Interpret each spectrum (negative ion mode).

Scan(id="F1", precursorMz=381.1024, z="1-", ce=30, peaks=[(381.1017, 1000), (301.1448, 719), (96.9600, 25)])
C18H21O7S-; most likely C18H22O7S as [M-H]-. No structure assigned. (p = 0.97).
Fragment ions: 301.1448 C18H21O4- loss of SO3; 381.1017 precursor

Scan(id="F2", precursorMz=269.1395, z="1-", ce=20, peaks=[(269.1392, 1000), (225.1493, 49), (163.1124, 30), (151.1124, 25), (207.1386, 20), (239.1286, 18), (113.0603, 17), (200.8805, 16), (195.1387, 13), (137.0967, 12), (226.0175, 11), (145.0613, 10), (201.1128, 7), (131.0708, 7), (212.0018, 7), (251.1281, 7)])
C14H21O5-; most likely C14H22O5 as [M-H]-. No structure assigned. (p = 0.93).
Fragment ions: 113.0603 C6H9O2-; 131.0708 C6H11O3-; 137.0967 C9H13O-; 151.1124 C10H15O-; 163.1124 C11H15O-; 195.1387 C12H19O2- loss of C2H2O3; 201.1128 C10H17O4- loss of C4H4O; 207.1386 C13H19O2- loss of CH2O3; 225.1493 C13H21O3- loss of CO2; 239.1286 C13H19O4- loss of CH2O; 251.1281 C14H19O4- loss of H2O; 269.1392 precursor

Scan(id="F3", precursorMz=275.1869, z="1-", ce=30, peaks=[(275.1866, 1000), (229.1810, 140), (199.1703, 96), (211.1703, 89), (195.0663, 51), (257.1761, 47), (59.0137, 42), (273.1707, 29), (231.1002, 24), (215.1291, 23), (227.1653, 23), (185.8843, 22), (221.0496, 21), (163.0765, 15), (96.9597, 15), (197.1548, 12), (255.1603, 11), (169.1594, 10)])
Composition C14H27O5-; not identified further. Likely class: Fatty Acyls. (p = 0.99).
Fragment ions: 59.0137 C2H3O2-; 169.1594 C11H21O-; 197.1548 C12H21O2- loss of C2H6O3; 199.1703 C12H23O2- loss of C2H4O3; 211.1703 C13H23O2- loss of CH2O2 + H2O; 215.1291 C11H19O4- loss of C3H8O; 227.1653 C13H23O3- loss of CH4O2; 229.1810 C13H25O3- loss of CH2O2; 257.1761 C14H25O4- loss of H2O; 275.1866 precursor

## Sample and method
Study organism: Homo sapiens
Data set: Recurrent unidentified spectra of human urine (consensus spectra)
